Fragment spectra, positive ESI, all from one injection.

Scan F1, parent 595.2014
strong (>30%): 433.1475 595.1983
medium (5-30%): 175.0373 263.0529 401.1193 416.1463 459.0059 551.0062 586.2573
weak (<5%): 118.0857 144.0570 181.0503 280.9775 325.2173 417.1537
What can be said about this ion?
Peaks explained: 433.1475 C20H26NaO9+, 417.1537 C20H26NaO8+, 325.2173 C22H29O2+, 263.0529 C11H12NaO6+, 181.0503 C9H9O4+, 175.0373 C8H8NaO3+. Ion C26H36NaO14+, likely [M+Na]+ of C26H36O14; structure open. (p = 0.94). tR 333 s.

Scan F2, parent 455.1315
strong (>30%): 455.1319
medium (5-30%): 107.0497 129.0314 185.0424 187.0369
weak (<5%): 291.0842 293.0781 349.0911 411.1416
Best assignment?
Assigned ions: 187.0369 C9H8NaO3+, 185.0424 C6H10NaO5+, 129.0314 C7H6NaO+, 107.0497 C7H7O+. Ion C22H24NaO9+, likely [M+Na]+ of C22H24O9; structure open. (p = 0.99). tR 347 s.
Chance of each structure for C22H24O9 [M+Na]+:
- Populoside b, O=C(C=Cc1ccc(O)cc1)OCc1ccccc1OC1OC(CO)C(O)C(O)C1O: 0.38
- something else: 0.62

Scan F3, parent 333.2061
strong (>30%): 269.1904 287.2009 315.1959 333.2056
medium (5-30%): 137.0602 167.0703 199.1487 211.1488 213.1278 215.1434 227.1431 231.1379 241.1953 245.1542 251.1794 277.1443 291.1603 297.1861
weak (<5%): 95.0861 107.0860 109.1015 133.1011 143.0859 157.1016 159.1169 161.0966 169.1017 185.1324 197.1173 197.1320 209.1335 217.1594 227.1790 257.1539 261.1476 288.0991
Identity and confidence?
Peaks explained: 315.1959 C20H27O3+, 287.2009 C19H27O2+, 277.1443 C16H21O4+, 269.1904 C19H25O+. Composition C20H29O4+; not identified further. (p = 0.99). tR 358 s.

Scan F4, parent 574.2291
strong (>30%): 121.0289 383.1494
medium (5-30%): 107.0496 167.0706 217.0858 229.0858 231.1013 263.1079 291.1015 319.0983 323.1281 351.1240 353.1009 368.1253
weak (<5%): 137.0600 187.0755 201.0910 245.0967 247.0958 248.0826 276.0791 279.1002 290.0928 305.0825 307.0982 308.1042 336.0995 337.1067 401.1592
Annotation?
Fragments: 383.1494 C22H23O6+, 351.1240 C21H19O5+, 167.0706 C9H11O3+, 121.0289 C7H5O2+. Ion C29H36NO11+, likely [M+NH4]+ of C29H32O11; structure open. (p = 0.98). tR 349 s.
Chance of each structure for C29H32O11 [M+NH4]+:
- SP(8-8)S, COc1cc(C(O)C2COC(c3cc(OC)c(O)c(OC)c3)C2COC(=O)c2ccc(O)cc2)cc(OC)c1O: 0.25
- something else: 0.75

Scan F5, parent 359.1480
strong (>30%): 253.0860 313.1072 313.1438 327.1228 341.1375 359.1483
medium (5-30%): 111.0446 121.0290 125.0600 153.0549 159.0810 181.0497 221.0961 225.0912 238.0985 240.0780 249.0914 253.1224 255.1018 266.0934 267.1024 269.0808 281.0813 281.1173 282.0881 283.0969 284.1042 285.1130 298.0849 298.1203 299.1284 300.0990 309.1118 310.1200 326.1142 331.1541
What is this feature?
Fragments: 327.1228 C19H19O5+, 313.1072 C18H17O5+. Ion C20H23O6+, likely [M+H]+ of C20H22O6; structure open. Likely class: 2-arylbenzofuran flavonoids. (p = 0.99). tR 341 s.
Chance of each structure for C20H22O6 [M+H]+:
- COc1cc(-c2cc3cc(CCCO)cc(OC)c3o2)cc(OC)c1O: 0.49
- something else: 0.51

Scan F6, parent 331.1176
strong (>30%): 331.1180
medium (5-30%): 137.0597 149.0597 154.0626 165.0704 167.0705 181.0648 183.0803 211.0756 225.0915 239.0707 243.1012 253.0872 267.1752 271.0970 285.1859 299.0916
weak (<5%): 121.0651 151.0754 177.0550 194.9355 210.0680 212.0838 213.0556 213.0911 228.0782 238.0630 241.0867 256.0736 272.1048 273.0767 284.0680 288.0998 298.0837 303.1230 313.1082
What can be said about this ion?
Assigned ions: 253.0872 C16H13O3+, 211.0756 C14H11O2+, 167.0705 C9H11O3+, 137.0597 C8H9O2+. Ion C18H19O6+, likely [M+H]+ of C18H18O6; structure open. (p = 0.90). tR 344 s.
Chance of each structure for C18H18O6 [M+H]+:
- COc1cc(C(C=O)=Cc2cc(OC)c(O)c(OC)c2)ccc1O (in silico): 0.14
- COc1cc(C=C(C=O)c2cc(OC)c(O)c(OC)c2)ccc1O (in silico): 0.03
- COc1cc(C=O)cc(C=Cc2cc(OC)c(O)c(OC)c2)c1O (in silico): 0.03
- something else: 0.80

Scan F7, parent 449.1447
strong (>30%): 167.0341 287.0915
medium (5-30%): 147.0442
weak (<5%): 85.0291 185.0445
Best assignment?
Ion C22H25O10+, likely [M+H]+ of C22H24O10; structure open. Likely class: Flavonoids. (p = 1.00). tR 356 s.
Chance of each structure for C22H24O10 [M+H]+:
- Sakuranin, COc1cc2c(c(OC3OC(CO)C(O)C(O)C3O)c1)C(=O)CC(c1ccc(O)cc1)O2: 0.35
- COc1cc(O)c2c(c1)OC(c1ccc(OC3OC(CO)C(O)C(O)C3O)cc1)CC2=O: 0.12
- something else: 0.53

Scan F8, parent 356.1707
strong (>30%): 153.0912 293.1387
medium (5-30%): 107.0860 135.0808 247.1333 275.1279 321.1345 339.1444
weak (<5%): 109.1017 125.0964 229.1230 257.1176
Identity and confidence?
Fragments: 293.1387 C16H21O5+, 153.0912 C9H13O2+. Ion C17H26NO7+, likely [M+NH4]+ of C17H22O7; structure open. (p = 0.97). tR 328 s.

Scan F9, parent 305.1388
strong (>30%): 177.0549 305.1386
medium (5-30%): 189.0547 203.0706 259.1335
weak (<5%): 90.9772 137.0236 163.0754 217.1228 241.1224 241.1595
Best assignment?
Main product ions: 259.1335 C16H19O3+, 203.0706 C12H11O3+, 189.0547 C11H9O3+, 177.0549 C10H9O3+. Composition C17H21O5+; not identified further. Likely class: Prenol lipids. (p = 1.00). tR 348 s.

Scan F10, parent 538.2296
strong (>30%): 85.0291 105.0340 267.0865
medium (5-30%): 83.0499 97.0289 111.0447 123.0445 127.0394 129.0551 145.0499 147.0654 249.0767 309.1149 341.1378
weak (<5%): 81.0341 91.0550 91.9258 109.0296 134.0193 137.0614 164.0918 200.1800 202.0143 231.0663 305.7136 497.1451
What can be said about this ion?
Peaks explained: 267.0865 C13H15O6+, 105.0340 C7H5O+. Ion C26H36NO11+, likely [M+NH4]+ of C26H32O11; structure open. (p = 0.97). tR 338 s.

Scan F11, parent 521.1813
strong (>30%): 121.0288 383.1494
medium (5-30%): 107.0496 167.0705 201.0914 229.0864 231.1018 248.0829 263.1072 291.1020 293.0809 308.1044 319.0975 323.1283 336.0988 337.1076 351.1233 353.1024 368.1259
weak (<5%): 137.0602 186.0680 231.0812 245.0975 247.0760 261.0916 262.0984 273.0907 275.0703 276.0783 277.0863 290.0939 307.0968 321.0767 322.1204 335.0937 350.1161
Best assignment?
Composition C29H29O9+; not identified further. (p = 0.93). tR 348 s.

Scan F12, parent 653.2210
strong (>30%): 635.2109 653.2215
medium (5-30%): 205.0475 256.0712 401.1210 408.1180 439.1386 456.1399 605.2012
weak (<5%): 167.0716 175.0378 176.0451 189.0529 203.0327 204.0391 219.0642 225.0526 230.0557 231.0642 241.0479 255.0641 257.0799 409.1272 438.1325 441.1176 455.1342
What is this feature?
Assigned ions: 635.2109 C32H36NaO12+, 605.2012 C31H34NaO11+, 439.1386 C22H24NaO8+, 401.1210 C19H22NaO8+, 225.0526 C12H10NaO3+, 205.0475 C9H10NaO4+. Ion C32H38NaO13+, likely [M+Na]+ of C32H38O13; structure open. (p = 0.95). tR 329 s.
Chance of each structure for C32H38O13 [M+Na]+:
- COc1cc(C(O)C(CO)Oc2c(OC)cc(C3OCC(C(=O)c4cc(OC)c(O)c(OC)c4)C3CO)cc2OC)ccc1O: 0.18
- COc1cc(C(O)C(CO)Oc2c(OC)cc(C3OCC4C(c5cc(OC)c(O)c(OC)c5)OCC34)c(O)c2OC)ccc1O (in silico): 0.03
- something else: 0.79

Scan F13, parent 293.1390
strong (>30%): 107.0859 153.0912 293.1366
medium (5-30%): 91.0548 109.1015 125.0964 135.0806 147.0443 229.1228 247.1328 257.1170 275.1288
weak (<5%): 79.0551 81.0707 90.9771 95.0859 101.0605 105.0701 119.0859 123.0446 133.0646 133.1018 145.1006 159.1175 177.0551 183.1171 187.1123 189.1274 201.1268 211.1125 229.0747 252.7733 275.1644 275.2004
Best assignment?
Fragments: 153.0912 C9H13O2+, 107.0859 C8H11+. Composition C16H21O5+; not identified further. (p = 0.98). tR 328 s.

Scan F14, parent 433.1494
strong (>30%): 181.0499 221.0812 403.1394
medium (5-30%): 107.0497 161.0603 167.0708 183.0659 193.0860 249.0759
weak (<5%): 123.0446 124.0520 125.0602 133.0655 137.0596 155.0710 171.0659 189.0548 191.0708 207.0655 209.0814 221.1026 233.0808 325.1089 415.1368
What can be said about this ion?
Ion C22H25O9+, likely [M+H]+ of C22H24O9; structure open. (p = 0.85). tR 341 s.
Chance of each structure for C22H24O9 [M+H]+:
- C=C(C(=O)c1cc(OC)c(O)c(OC)c1)C(CO)C(=O)c1cc(OC)c(O)c(OC)c1: 0.18
- COc1cc(C2OC(=O)C3C(c4cc(OC)c(O)c(OC)c4)OCC23)cc(OC)c1O (in silico): 0.09
- something else: 0.73

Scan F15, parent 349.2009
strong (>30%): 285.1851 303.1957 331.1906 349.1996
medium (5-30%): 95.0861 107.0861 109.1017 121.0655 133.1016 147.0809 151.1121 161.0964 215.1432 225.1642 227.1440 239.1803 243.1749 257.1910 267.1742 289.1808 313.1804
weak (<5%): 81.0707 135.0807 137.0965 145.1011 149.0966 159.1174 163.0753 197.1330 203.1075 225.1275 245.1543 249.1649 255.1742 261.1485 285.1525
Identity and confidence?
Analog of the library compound (C=CC1(C)CC(O)C2(CCC3C(C)(C(=O)O)CCCC3(C)C2=O)C1); mass difference +13.9793, +O -H2. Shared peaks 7, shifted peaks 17. Likely C20H28O5, observed as [M+H]+. Treat the relationship as a lead only. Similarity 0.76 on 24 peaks. tR 352 s.

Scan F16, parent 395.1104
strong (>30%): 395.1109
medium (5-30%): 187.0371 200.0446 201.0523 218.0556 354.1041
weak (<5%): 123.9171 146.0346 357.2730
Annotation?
Ion C20H20NaO7+, likely [M+Na]+ of C20H20O7; structure open. (p = 0.93). tR 345 s.

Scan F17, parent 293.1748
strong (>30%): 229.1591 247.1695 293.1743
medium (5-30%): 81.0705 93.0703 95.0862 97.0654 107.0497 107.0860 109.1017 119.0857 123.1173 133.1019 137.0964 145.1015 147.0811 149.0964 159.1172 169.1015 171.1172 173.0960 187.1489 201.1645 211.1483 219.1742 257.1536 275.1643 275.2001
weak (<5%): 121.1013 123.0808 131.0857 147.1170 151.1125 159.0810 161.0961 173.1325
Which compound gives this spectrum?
Main product ions: 275.1643 C17H23O3+, 247.1695 C16H23O2+, 229.1591 C16H21O+, 211.1483 C16H19+. Ion C17H25O4+, likely [M+H]+ of C17H24O4; structure open. (p = 0.94). tR 351 s.
Chance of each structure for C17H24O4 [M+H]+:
- Aquilarabietic acid K, CC1(C(=O)O)CCCC2(C)C3CCC(=O)CC3C(=O)CC12: 0.40
- CC1(C(=O)O)CCCC2(C)C1CCC13OC1C(=O)CCC23: 0.06
- CC1(C(=O)O)CCCC2(C)C1CCC1=CC(=O)CCC12O: 0.05
- something else: 0.49

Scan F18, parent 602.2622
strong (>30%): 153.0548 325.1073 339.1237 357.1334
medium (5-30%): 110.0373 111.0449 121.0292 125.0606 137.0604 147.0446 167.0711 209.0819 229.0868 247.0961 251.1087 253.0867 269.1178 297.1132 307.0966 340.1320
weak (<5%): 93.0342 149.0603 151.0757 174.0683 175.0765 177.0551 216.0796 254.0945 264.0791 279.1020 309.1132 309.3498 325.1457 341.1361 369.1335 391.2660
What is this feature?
Main product ions: 325.1073 C19H17O5+, 153.0548 C8H9O3+. Ion C31H40NO11+, likely [M+NH4]+ of C31H36O11; structure open. (p = 0.98). tR 355 s.
Chance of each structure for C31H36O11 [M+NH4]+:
- buddlenol B, COc1cc(C(O)C(CO)Oc2c(OC)cc(C3Oc4c(OC)cc(C=CCO)cc4C3CO)cc2OC)ccc1O: 0.19
- COC1=CC2(C=C(OC)C1=O)C(CO)C(c1ccc(O)c(OC)c1)OC2C(CO)Oc1ccc(C=CCO)cc1OC: 0.04
- Hedyotol C, COc1cc(C(O)C(CO)Oc2c(OC)cc(C3OCC4C(c5ccc(O)c(OC)c5)OCC34)cc2OC)ccc1O: 0.04
- something else: 0.73

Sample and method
Species: Mus musculus
Mass spectrometer: Q Exactive
Extract: methanol-water (4:1)
Method: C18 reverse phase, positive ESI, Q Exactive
Health: healthy
Material: feces
Study: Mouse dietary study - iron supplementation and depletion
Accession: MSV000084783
